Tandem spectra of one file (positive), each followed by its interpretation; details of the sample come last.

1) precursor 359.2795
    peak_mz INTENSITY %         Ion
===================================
    69.0707          25     C5H9+
    81.0706          67     C6H9+
    83.0862          16    C6H11+
    93.0705          25     C7H9+
    95.0861          96    C7H11+
    97.0654          27    C6H9O+
   107.0860          38    C8H11+
   109.0653          26    C7H9O+
   109.1016         100    C8H13+
   111.1174          25    C8H15+
   121.1016          47    C9H13+
   123.1172          63    C9H15+
   135.1172          43   C10H15+
   137.0964          18   C9H13O+
   137.1328          35   C10H17+
   147.1171          19   C11H15+
   149.1328          59   C11H17+
   153.0913          22  C9H13O2+
   161.1328          16   C12H17+
   163.1485          31   C12H19+
   177.1280          17  C12H17O+
   177.1640          29   C13H21+
   205.1953          17
   234.1128          51
   259.2423          29   C19H31+
   269.2267          16 C20H29+ (H10O5 lost)
   287.2375          23 C20H31O+ (H8O4 lost)
   305.2488          18 C20H33O2+ (3 H2O lost)
Assignment: C20H39O5+; most likely C20H38O5 as [M+H]+. No structure assigned. Class: Prenol lipids. Retention 12.1 min.

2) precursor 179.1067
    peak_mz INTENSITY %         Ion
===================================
    57.0708           9     C4H9+
    59.0501          18    C3H7O+
    81.0706           9 C6H9+ (C5H6O2 lost)
    91.0548          11 C7H7+ (C4H8O2 lost)
    93.0704           9 C7H9+ (C4H6O2 lost)
    95.0860          12 C7H11+ (C4H4O2 lost)
   105.0703          16 C8H9+ (C3H6O2 lost)
   107.0860           9 C8H11+ (C3H4O2 lost)
   109.0651           6 C7H9O+ (C4H6O lost)
   109.1015           7 C8H13+ (C3H2O2 lost)
   119.0858          36 C9H11+ (C2H4O2 lost)
   121.0651          15 C8H9O+ (C3H6O lost)
   121.1016          10 C9H13+ (C2H2O2 lost)
   123.0446           7 C7H7O2+ (C4H8 lost)
   123.0806           5 C8H11O+ (C3H4O lost)
   123.1172           5 C9H15+ (C2O2 lost)
   133.0650           8 C9H9O+ (C2H6O lost)
   133.1013          25 C10H13+ (CH2O2 lost)
   135.1167           5 C10H15+ (CO2 lost)
   137.0605           9 C8H9O2+ (C3H6 lost)
   137.0963          38 C9H13O+ (C2H2O lost)
   151.0751           5 C9H11O2+ (C2H4 lost)
   151.1118          29 C10H15O+ (CO lost)
   152.1069           9
   161.0605           8
   161.0963          39 C11H13O+ (H2O lost)
   161.1326          13
   179.1065         100 C11H15O2+ precursor
Assignment: The ion is C11H15O2+. Retention 12.1 min.

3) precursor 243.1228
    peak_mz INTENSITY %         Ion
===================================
    81.0706          32     C6H9+
    83.0862          37    C6H11+
    91.0548          22     C7H7+
    93.0704          37     C7H9+
    95.0861          35    C7H11+
    97.0653          31    C6H9O+
    99.0082          26   C4H3O3+
   107.0860          34    C8H11+
   109.1016          33    C8H13+
   111.0809          29   C7H11O+
   113.0601          24   C6H9O2+
   119.0858          33    C9H11+
   121.1015          24    C9H13+
   123.1171          31    C9H15+
   133.1014         100   C10H13+
   137.0963          22   C9H13O+
   151.1120          65 C10H15O+ (C2H4O4 lost)
   161.0963          79 C11H13O+ (CH6O4 lost)
   161.1327          27
   169.1225          48 C10H17O2+ (C2H2O3 lost)
   179.1070          52 C11H15O2+ (CH2O2 + H2O lost)
   179.1432          22
   183.1382          33
   189.0915          41 C12H13O2+ (3 H2O lost)
   189.1277          26
   207.1022          23 C12H15O3+ (2 H2O lost)
   207.1386          44
   225.1480          24
Assignment: C12H19O5+; most likely C12H18O5 as [M+H]+. No structure assigned. Retention 12.2 min.

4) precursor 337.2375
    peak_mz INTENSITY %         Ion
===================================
    69.0708          25     C5H9+
    81.0706          67     C6H9+
    93.0705          52     C7H9+
    95.0497          49    C6H7O+
    95.0861         100    C7H11+
    97.0654          26    C6H9O+
   105.0705          25     C8H9+
   107.0860          54    C8H11+
   109.0652          67    C7H9O+
   109.1016          76    C8H13+
   111.0811          24   C7H11O+
   119.0859          43    C9H11+
   121.1016          73    C9H13+
   123.0808          27   C8H11O+
   123.1172          39    C9H15+
   125.0964          24   C8H13O+
   133.1015          29   C10H13+
   135.0807          40   C9H11O+
   135.1171          29   C10H15+
   137.0965          70   C9H13O+
   139.1121          25
   145.1011          34   C11H13+
   147.1168          28   C11H15+
   161.0962          27  C11H13O+
   163.0755          24 C10H11O2+
   165.0914          73 C10H13O2+
   301.2168          24
   319.2280          25
Assignment: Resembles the [M+H]+ spectrum of methyl (2E,4E,8E)-7,13-dihydroxy-4,8,12-trimethyltetradeca-2,4,8-trienoate (COC(=O)C=CC(C)=CCC(O)C(C)=CCCC(C)C(C)O, m/z 311.2217); the precursor differs by +C2H2. Formula C20H32O4, [M+H]+. Treat the relationship as a lead only. Retention 12.2 min.

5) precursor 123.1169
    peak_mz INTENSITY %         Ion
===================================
    53.0395           1
    55.0551           5 C4H7+ (C5H8 lost)
    56.9656           2
    57.0708           5 C4H9+ (C5H6 lost)
    65.0394           2
    67.0551          29 C5H7+ (C4H8 lost)
    69.0706           2
    70.0132           1
    77.0392           1
    79.0187           4
    79.0549          34 C6H7+ (C3H8 lost)
    81.0705         100 C6H9+ (C3H6 lost)
    82.0740           2
    88.0241           3
    93.0705           3
    95.0497          22
    95.0861          28 C7H11+ (C2H4 lost)
    96.0450           1
   105.0341           5
   105.0450           1
   105.0705           3
   108.0574           2
   121.1013           2
   123.1171          60 C9H15+ precursor
Assignment: The ion is C9H15+. Retention 12.2 min.

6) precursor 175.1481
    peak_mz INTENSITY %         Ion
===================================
    55.0552           2     C4H7+
    57.0708           1
    67.0551           1
    69.0707          11     C5H9+
    79.0550           1
    81.0706           4 C6H9+ (C7H10 lost)
    83.0862           3 C6H11+ (C7H8 lost)
    91.0549           2 C7H7+ (C6H12 lost)
    93.0705           2 C7H9+ (C6H10 lost)
    95.0861           5 C7H11+ (C6H8 lost)
    97.0654           1
   105.0704           9 C8H9+ (C5H10 lost)
   107.0859           3 C8H11+ (C5H8 lost)
   111.0447           1
   111.0808           1
   119.0859          41 C9H11+ (C4H8 lost)
   121.1015           2 C9H13+ (C4H6 lost)
   129.0700           1
   130.0655           9
   131.0858           1
   133.1015          38 C10H13+ (C3H6 lost)
   134.1054           1
   145.1016           1
   147.1171           7 C11H15+ (C2H4 lost)
   157.1015           1
   160.1250           2
   173.1329           1
   175.1484         100 C13H19+ precursor
Assignment: The ion is C13H19+. Retention 12.2 min.
Chance of each structure for C13H20O [M+H-H2O]+: 2,5,5-trimethyl-1,3,6,7-tetrahydronaphthalen-2-ol, CC1(O)CC=C2C(=CCCC2(C)C)C1: 0.12; CC1=CC2=CC(O)CC(C)(C)C2CC1 (in silico): 0.03; other: 0.85

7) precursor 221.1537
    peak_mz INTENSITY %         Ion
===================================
    57.0708          49     C4H9+
    69.0707          23     C5H9+
    81.0706          35     C6H9+
    93.0705          38     C7H9+
    95.0860          39    C7H11+
   105.0339          31    C7H5O+
   105.0703          39     C8H9+
   107.0859          48    C8H11+
   109.1016          40    C8H13+
   111.0808          50   C7H11O+
   119.0858          63    C9H11+
   121.0652          26    C8H9O+
   121.1015          54    C9H13+
   123.0807          26 C8H11O+ (C6H10O lost)
   133.1015          47 C10H13+ (C4H8O2 lost)
   137.0963          51 C9H13O+ (C5H8O lost)
   147.1171          26 C11H15+ (C3H6O2 lost)
   153.0909          23 C9H13O2+ (C5H8 lost)
   161.0602          24
   161.0963          45 C11H13O+ (C3H8O lost)
   161.1326          86 C12H17+ (C2H4O2 lost)
   165.0912          36 C10H13O2+ (C4H8 lost)
   175.1127          22 C12H15O+ (C2H6O lost)
   175.1484          65 C13H19+ (CH2O2 lost)
   185.1327          29 C14H17+ (2 H2O lost)
   193.1590         100 C13H21O+ (CO lost)
   203.1433          52 C14H19O+ (H2O lost)
   221.1536          73 C14H21O2+ precursor
Assignment: The ion is C14H21O2+. Retention 12.2 min.

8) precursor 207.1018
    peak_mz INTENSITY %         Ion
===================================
    69.0707           9
    81.0708           6
    91.0547           8     C7H7+
    93.0705           8     C7H9+
    99.0446          13
   105.0704          16     C8H9+
   107.0861          10    C8H11+
   109.0652           9 C7H9O+ (C5H6O2 lost)
   109.1016           7
   119.0859          23 C9H11+ (C3H4O3 lost)
   121.1013           7 C9H13+ (C3H2O3 lost)
   129.0699           7 C10H9+ (C2H6O3 lost)
   133.1015          25 C10H13+ (C2H2O3 lost)
   137.0965           7
   143.0858          21 C11H11+ (CH2O2 + H2O lost)
   147.0806          62 C10H11O+ (C2H4O2 lost)
   147.1169          15
   149.0963          13
   161.0963         100 C11H13O+ (CH2O2 lost)
   161.1326          12
   165.0912          14 C10H13O2+ (C2H2O lost)
   171.0809           6 C12H11O+ (2 H2O lost)
   171.1167          12
   179.1067           7 C11H15O2+ (CO lost)
   189.0915          61 C12H13O2+ (H2O lost)
   189.1278          30
   189.1644          11
   207.1015          54 C12H15O3+ precursor
Assignment: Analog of Terrecyclic Acid (C=C1C(=O)CC2C3CCC(C(=O)O)C12CC3(C)C); mass difference -42.0470, -C3H6. That gives C12H14O3 ([M+H]+). The link is tentative. May be an in-source fragment of scan 3. Retention 12.2 min.

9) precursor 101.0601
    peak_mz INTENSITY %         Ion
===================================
    53.0396           2
    55.0188           2
    55.0551          90 C4H7+ (CH2O2 lost)
    59.0500          28 C3H7O+ (C2H2O lost)
    59.0613          10
    60.0453           2
    73.0656           1
    83.0498         100 C5H7O+ (H2O lost)
    83.0861           1
   101.0602          35 C5H9O2+ precursor
Assignment: The ion is C5H9O2+. Class: Lactones. Retention 12.2 min.

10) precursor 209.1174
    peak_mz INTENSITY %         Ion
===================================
    81.0705           8     C6H9+
    93.0705          13     C7H9+
    95.0497          11    C6H7O+
    95.0861          12    C7H11+
   105.0704           8     C8H9+
   107.0860          18    C8H11+
   109.0653          15    C7H9O+
   111.0810           8 C7H11O+ (C5H6O2 lost)
   121.0651          11 C8H9O+ (C4H8O2 lost)
   121.1016          30 C9H13+ (C3H4O3 lost)
   123.0808         100 C8H11O+ (C4H6O2 lost)
   131.0858          12 C10H11+ (C2H6O3 lost)
   133.1014           8 C10H13+ (C2H4O3 lost)
   135.1172          10 C10H15+ (C2H2O3 lost)
   139.1119          13 C9H15O+ (C3H2O2 lost)
   145.1015          25 C11H13+ (CH2O2 + H2O lost)
   149.0600          13 C9H9O2+ (C3H8O lost)
   149.0964          31 C10H13O+ (C2H4O2 lost)
   149.1326          12
   151.0756          16 C9H11O2+ (C3H6O lost)
   163.1121          31 C11H15O+ (CH2O2 lost)
   165.1277          23 C11H17O+ (CO2 lost)
   167.1069          10 C10H15O2+ (C2H2O lost)
   167.1433          11
   173.0965          19 C12H13O+ (2 H2O lost)
   191.1071          28 C12H15O2+ (H2O lost)
   191.1432          12
   209.1174          57 C12H17O3+ precursor
Assignment: The ion is C12H17O3+. Retention 12.2 min.

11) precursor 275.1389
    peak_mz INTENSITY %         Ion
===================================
    71.0500           4    C4H7O+
    81.0707           2
    91.0547           2
    93.0705           2
    95.0861           3
    97.0654           2
    99.0447           1
   105.0703           3
   107.0860           2
   109.1019           2
   119.0859           3
   121.1015           2
   123.0808           2
   130.0655          10    C9H8N+
   131.0856           2
   132.0811           3
   133.1014           4
   145.1014           1
   146.0603           9   C9H8NO+
   147.1172           3
   159.0919          47 C10H11N2+
   161.1324           2
   170.0603           3
   187.0870           4
   188.0709         100 C11H10NO2+ (C4H9NO lost)
   189.0746           2
   205.0976          14 C11H13N2O2+ (C4H6O lost)
   229.1344          11 C14H17N2O+ (CH2O2 lost)
Assignment: C15H19N2O3+; most likely C15H18N2O3 as [M+H]+. No structure assigned. Class: Carboxylic acids and derivatives. Retention 12.2 min.
Chance of each structure for C15H18N2O3 [M+H]+: 3-(1H-indol-3-yl)-2-(2-methylpropanamido)propanoic acid, CC(C)C(=O)NC(Cc1c[nH]c2ccccc12)C(=O)O: 0.07; C4:0 N-Acyl Tryptophan, CCCC(=O)NC(Cc1c[nH]c2ccccc12)C(=O)O (in silico): 0.05; other: 0.88

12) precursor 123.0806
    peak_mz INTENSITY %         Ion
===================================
    55.0552           2 C4H7+ (C4H4O lost)
    57.0708           2 C4H9+ (C4H2O lost)
    65.0394           1
    67.0551          12 C5H7+ (C3H4O lost)
    69.0707           1
    79.0185           2 C5H3O+ (C3H8 lost)
    79.0549          14 C6H7+ (C2H4O lost)
    81.0705          46 C6H9+ (C2H2O lost)
    93.0705           2
    95.0497           8 C6H7O+ (C2H4 lost)
    95.0861          12 C7H11+ (CO lost)
   105.0340           2
   105.0452           1
   105.0700           1
   108.0576           1
   121.1015           1
   123.0807         100 C8H11O+ precursor
Assignment: The ion is C8H11O+. Retention 12.3 min.

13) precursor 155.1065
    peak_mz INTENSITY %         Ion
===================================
    55.0552           6     C4H7+
    57.0344           7 C3H5O+ (C6H10O lost)
    57.0708           8 C4H9+ (C5H6O2 lost)
    67.0551          61 C5H7+ (C4H8O2 lost)
    69.0707           8 C5H9+ (C4H6O2 lost)
    71.0500          28 C4H7O+ (C5H8O lost)
    79.0550           6 C6H7+ (C3H8O2 lost)
    81.0706          46 C6H9+ (C3H6O2 lost)
    83.0862           7 C6H11+ (C3H4O2 lost)
    85.0291           6 C4H5O2+ (C5H10 lost)
    85.0654          14 C5H9O+ (C4H6O lost)
    91.0548           6 C7H7+ (C2H8O2 lost)
    93.0705          16 C7H9+ (C2H6O2 lost)
    95.0498          13 C6H7O+ (C3H8O lost)
    95.0861          84 C7H11+ (C2H4O2 lost)
    97.0654          34 C6H9O+ (C3H6O lost)
    99.0446           5 C5H7O2+ (C4H8 lost)
   109.0652          17 C7H9O+ (C2H6O lost)
   109.1016         100 C8H13+ (CH2O2 lost)
   111.0809          23 C7H11O+ (C2H4O lost)
   113.0602           7 C6H9O2+ (C3H6 lost)
   113.0967           5 C7H13O+ (C2H2O lost)
   119.0858           7 C9H11+ (2 H2O lost)
   123.0808           6 C8H11O+ (CH4O lost)
   127.1121          34 C8H15O+ (CO lost)
   137.0964          31 C9H13O+ (H2O lost)
   137.1329           8
   155.1068          22 C9H15O2+ precursor
Assignment: The ion is C9H15O2+. Retention 12.3 min.

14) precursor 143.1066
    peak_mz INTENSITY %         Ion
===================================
    54.0347           9
    55.0188           6 C3H3O+ (C5H12O lost)
    55.0552          66 C4H7+ (C4H8O2 lost)
    57.0344           5 C3H5O+ (C5H10O lost)
    57.0709          12 C4H9+ (C4H6O2 lost)
    59.0501           8 C3H7O+ (C5H8O lost)
    67.0552           9 C5H7+ (C3H8O2 lost)
    69.0343          14 C4H5O+ (C4H10O lost)
    69.0707          62 C5H9+ (C3H6O2 lost)
    71.0499          21 C4H7O+ (C4H8O lost)
    73.0656           6 C4H9O+ (C4H6O lost)
    79.0549          18 C6H7+ (C2H8O2 lost)
    81.0707          16 C6H9+ (C2H6O2 lost)
    83.0499          36 C5H7O+ (C3H8O lost)
    83.0862          94 C6H11+ (C2H4O2 lost)
    84.0449           5
    84.9605           6
    85.0291           7 C4H5O2+ (C4H10 lost)
    85.0655          58 C5H9O+ (C3H6O lost)
    97.0403           8
    97.0653          58 C6H9O+ (C2H6O lost)
    97.1017         100 C7H13+ (CH2O2 lost)
   101.0602           5 C5H9O2+ (C3H6 lost)
   107.0860          26 C8H11+ (2 H2O lost)
   125.0601          32
   125.0711          14
   125.0964          46 C8H13O+ (H2O lost)
   143.1069          23 C8H15O2+ precursor
Assignment: C8H15O2+; most likely C8H14O2 as [M+H]+. No structure assigned. Retention 12.3 min.

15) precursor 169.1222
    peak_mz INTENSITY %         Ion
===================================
    57.0709           5     C4H9+
    67.0551          14     C5H7+
    69.0707          11     C5H9+
    71.0500           8 C4H7O+ (C6H10O lost)
    79.0550           8 C6H7+ (C4H10O2 lost)
    81.0706          55 C6H9+ (C4H8O2 lost)
    83.0863           6 C6H11+ (C4H6O2 lost)
    85.0292           5 C4H5O2+ (C6H12 lost)
    85.0654           4 C5H9O+ (C5H8O lost)
    91.0549           6 C7H7+ (C3H10O2 lost)
    93.0705          16 C7H9+ (C3H8O2 lost)
    95.0498           5 C6H7O+ (C4H10O lost)
    95.0861          19 C7H11+ (C3H6O2 lost)
   105.0704           8 C8H9+ (C2H8O2 lost)
   107.0860          51 C8H11+ (C2H6O2 lost)
   109.0653          54 C7H9O+ (C3H8O lost)
   109.1017          43 C8H13+ (C2H4O2 lost)
   111.0445          12 C6H7O2+ (C4H10 lost)
   111.0809          12 C7H11O+ (C3H6O lost)
   123.0809          35 C8H11O+ (C2H6O lost)
   123.1172         100 C9H15+ (CH2O2 lost)
   127.0392           4
   127.0757           7 C7H11O2+ (C3H6 lost)
   133.1015          22 C10H13+ (2 H2O lost)
   151.0395           6
   151.0758           8
   151.1120          27 C10H15O+ (H2O lost)
   169.1226          16 C10H17O2+ precursor
Assignment: The ion is C10H17O2+. Retention 12.3 min.

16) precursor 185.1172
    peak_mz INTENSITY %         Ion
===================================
    55.0552          20     C4H7+
    57.0345          26    C3H5O+
    67.0550          18     C5H7+
    69.0707          86     C5H9+
    71.0500          27    C4H7O+
    79.0550          24     C6H7+
    81.0706          35     C6H9+
    83.0499          16    C5H7O+
    83.0863          37    C6H11+
    93.0705          60 C7H9+ (C3H8O3 lost)
    95.0861          29 C7H11+ (C3H6O3 lost)
    97.0654          44 C6H9O+ (C4H8O2 lost)
    97.1018          29 C7H13+ (C3H4O3 lost)
   107.0860          69 C8H11+ (C2H6O3 lost)
   109.0654          19 C7H9O+ (C3H8O2 lost)
   109.1018          16 C8H13+ (C2H4O3 lost)
   111.0810          31 C7H11O+ (C3H6O2 lost)
   111.1172          15 C8H15+ (C2H2O3 lost)
   117.9801          23
   121.1016         100 C9H13+ (CH2O2 + H2O lost)
   125.0601          20 C7H9O2+ (C3H8O lost)
   125.0964          26 C8H13O+ (C2H4O2 lost)
   139.1120          91 C9H15O+ (CH2O2 lost)
   149.0964          42 C10H13O+ (2 H2O lost)
   149.1329          22
   157.1225          29 C9H17O2+ (CO lost)
   167.1069          77 C10H15O2+ (H2O lost)
   185.1172          18 C10H17O3+ precursor
Assignment: C10H17O3+; most likely C10H16O3 as [M+H]+. No structure assigned. Retention 12.3 min.

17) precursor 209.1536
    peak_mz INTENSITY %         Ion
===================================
    93.0705           8     C7H9+
    95.0498           6    C6H7O+
    95.0862          10    C7H11+
   105.0703           6     C8H9+
   107.0860          12    C8H11+
   109.0653          10    C7H9O+
   109.1017           6    C8H13+
   121.1016          28 C9H13+ (C4H8O2 lost)
   123.0808         100 C8H11O+ (C5H10O lost)
   131.0858           8 C10H11+ (C3H10O2 lost)
   135.0808           6 C9H11O+ (C4H10O lost)
   135.1171           7 C10H15+ (C3H6O2 lost)
   139.1119           8 C9H15O+ (C4H6O lost)
   145.1014          19 C11H13+ (C2H8O2 lost)
   149.0602           7
   149.0964          29 C10H13O+ (C3H8O lost)
   149.1327          13 C11H17+ (C2H4O2 lost)
   151.0756          10 C9H11O2+ (C4H10 lost)
   151.1121           7 C10H15O+ (C3H6O lost)
   163.1120          28 C11H15O+ (C2H6O lost)
   165.1277          63 C11H17O+ (C2H4O lost)
   167.1068           8 C10H15O2+ (C3H6 lost)
   167.1432           9 C11H19O+ (C2H2O lost)
   173.0965          21
   173.1326           6 C13H17+ (2 H2O lost)
   191.1070          31
   191.1432          10 C13H19O+ (H2O lost)
   209.1536          52 C13H21O2+ precursor
Assignment: The ion is C13H21O2+. Retention 12.3 min.

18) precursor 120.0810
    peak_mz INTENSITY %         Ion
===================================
    53.0394           1
    55.0551           1
    56.0505           1
    59.0500           1
    62.0245           1
    65.0394           3 C5H5+ (C3H5N lost)
    74.0607           1
    77.0394           1
    78.9978           1
    79.0551           4 C6H7+ (C2H3N lost)
    84.9602           7
    88.0047           1
    88.9687           1
    91.0549          11 C7H7+ (CH3N lost)
    92.0498           4 C6H6N+ (C2H4 lost)
    92.0582           8
    93.0705          29 C7H9+ (HCN lost)
    95.0497           5
    97.0087           3
   103.0547          25 C8H7+ (NH3 lost)
   105.0454           3
   105.0705           4
   112.0477           1
   120.0812         100 C8H10N+ precursor
Assignment: The ion is C8H10N+. Retention 12.3 min.

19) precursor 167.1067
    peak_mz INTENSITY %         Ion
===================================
    67.0550           9     C5H7+
    69.0707          14 C5H9+ (C5H6O2 lost)
    79.0550          24 C6H7+ (C4H8O2 lost)
    81.0706          17 C6H9+ (C4H6O2 lost)
    84.9604           9
    93.0705          43 C7H9+ (C3H6O2 lost)
    95.0860          13 C7H11+ (C3H4O2 lost)
    97.0654          10 C6H9O+ (C4H6O lost)
   105.0704          11 C8H9+ (C2H6O2 lost)
   107.0500           9 C7H7O+ (C3H8O lost)
   107.0860          89 C8H11+ (C2H4O2 lost)
   109.0653          20 C7H9O+ (C3H6O lost)
   111.0446          17 C6H7O2+ (C4H8 lost)
   120.0812          15
   121.0652          45 C8H9O+ (C2H6O lost)
   121.0846          34
   121.1016          61 C9H13+ (CH2O2 lost)
   123.0808           8 C8H11O+ (C2H4O lost)
   123.1174           8 C9H15+ (CO2 lost)
   125.0601          32 C7H9O2+ (C3H6 lost)
   125.0965          16 C8H13O+ (C2H2O lost)
   131.0861           9 C10H11+ (2 H2O lost)
   139.0754          10 C8H11O2+ (C2H4 lost)
   139.1119          26 C9H15O+ (CO lost)
   149.0450          18
   149.0964          63 C10H13O+ (H2O lost)
   149.1327          19
   167.1069         100 C10H15O2+ precursor
Assignment: Precursor ion composition C10H15O2+; no structure assigned. Co-elutes with scan 16, which gives this ion as a fragment: possibly formed in the source. Retention 12.3 min.

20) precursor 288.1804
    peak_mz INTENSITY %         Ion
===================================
    76.0400         100  C2H6NO2+
    79.0549           9     C6H7+
    81.0706          13     C6H9+
    85.1018          26    C6H13+
    93.0704          25     C7H9+
    95.0861          12    C7H11+
    96.0449           9   C5H6NO+
    97.0653           9    C6H9O+
    99.0810          13   C6H11O+
   107.0860          17    C8H11+
   113.0965          43   C7H13O+
   121.1015          11    C9H13+
   135.1171          27   C10H15+
   140.0708          10 C7H10NO2+
   149.1327          77   C11H17+
   151.1120          11  C10H15O+
   153.1275          64  C10H17O+
   158.0814          27 C7H12NO3+
   167.1433           9  C11H19O+
   177.1277          27  C12H17O+
   186.0764          14 C8H12NO4+
   195.1384          30 C12H19O2+ (C2H7NO3 lost)
   213.1486          10 C12H21O3+ (C2H5NO2 lost)
   224.1647          26 C13H22NO2+ (CH2O2 + H2O lost)
   228.1597          32 C12H22NO3+ (C2H4O2 lost)
   231.1592          15 C12H23O4+ (C2H3NO lost)
   252.1597          12 C14H22NO3+ (2 H2O lost)
   270.1704          30 C14H24NO4+ (H2O lost)
Assignment: C14H26NO5+; most likely C14H25NO5 as [M+H]+. No structure assigned. Class: Carboxylic acids and derivatives. Retention 12.3 min.

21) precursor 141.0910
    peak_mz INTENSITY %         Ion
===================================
    55.0552          14 C4H7+ (C4H6O2 lost)
    57.0344          15 C3H5O+ (C5H8O lost)
    57.0708          14 C4H9+ (C4H4O2 lost)
    59.0501           5 C3H7O+ (C5H6O lost)
    67.0551          45 C5H7+ (C3H6O2 lost)
    69.0707           9 C5H9+ (C3H4O2 lost)
    71.0500          20 C4H7O+ (C4H6O lost)
    71.0864           8 C5H11+ (C3H2O2 lost)
    79.0550          12 C6H7+ (C2H6O2 lost)
    81.0342           7 C5H5O+ (C3H8O lost)
    81.0706          79 C6H9+ (C2H4O2 lost)
    83.0499           8 C5H7O+ (C3H6O lost)
    83.0862          12 C6H11+ (C2H2O2 lost)
    85.0291          18 C4H5O2+ (C4H8 lost)
    85.0654          10 C5H9O+ (C3H4O lost)
    93.0706           6 C7H9+ (CH4O2 lost)
    95.0497          24 C6H7O+ (C2H6O lost)
    95.0862         100 C7H11+ (CH2O2 lost)
    97.0654          27 C6H9O+ (C2H4O lost)
    97.1019           5 C7H13+ (CO2 lost)
    99.0448          10 C5H7O2+ (C3H6 lost)
    99.0811          23 C6H11O+ (C2H2O lost)
   113.0603           5 C6H9O2+ (C2H4 lost)
   113.0970           5 C7H13O+ (CO lost)
   123.0445          16
   123.0808          35 C8H11O+ (H2O lost)
   123.1172          41
   141.0913          38 C8H13O2+ precursor
Assignment: C8H13O2+; most likely C8H12O2 as [M+H]+. No structure assigned. Retention 12.3 min.

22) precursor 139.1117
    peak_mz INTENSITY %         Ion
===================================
    55.0186           7 C3H3O+ (C6H12 lost)
    55.0552          28 C4H7+ (C5H8O lost)
    57.0344          10 C3H5O+ (C6H10 lost)
    57.0707           6 C4H9+ (C5H6O lost)
    67.0551          18 C5H7+ (C4H8O lost)
    69.0343          17 C4H5O+ (C5H10 lost)
    69.0707          44 C5H9+ (C4H6O lost)
    77.0392           7 C6H5+ (C3H10O lost)
    79.0550          26 C6H7+ (C3H8O lost)
    81.0707          24 C6H9+ (C3H6O lost)
    83.0499          41 C5H7O+ (C4H8 lost)
    83.0863          25 C6H11+ (C3H4O lost)
    84.9603          10
    91.0549          17 C7H7+ (C2H8O lost)
    93.0705          95 C7H9+ (C2H6O lost)
    95.0498          68 C6H7O+ (C3H8 lost)
    95.0861          40 C7H11+ (C2H4O lost)
    97.0654          57 C6H9O+ (C3H6 lost)
    97.1018           8 C7H13+ (C2H2O lost)
   103.0548           6
   105.0456           8
   111.0445          16
   111.0809          20 C7H11O+ (C2H4 lost)
   121.0288          36
   121.0398          17
   121.0651          37
   121.1016          61 C9H13+ (H2O lost)
   139.1120         100 C9H15O+ precursor
Assignment: The ion is C9H15O+. Retention 12.3 min.

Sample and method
Species: Mus musculus
Acquired on: Q-Exactive
Study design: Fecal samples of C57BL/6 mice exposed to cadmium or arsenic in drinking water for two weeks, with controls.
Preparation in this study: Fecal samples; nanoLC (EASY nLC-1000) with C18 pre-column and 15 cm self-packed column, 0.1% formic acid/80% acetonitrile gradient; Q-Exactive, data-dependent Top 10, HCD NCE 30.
Run details: medium: drinking water; strain: C57BL/6; time: 2 weeks exposure; method: nanoLC Q-Exactive positive DDA; material: feces
Dataset: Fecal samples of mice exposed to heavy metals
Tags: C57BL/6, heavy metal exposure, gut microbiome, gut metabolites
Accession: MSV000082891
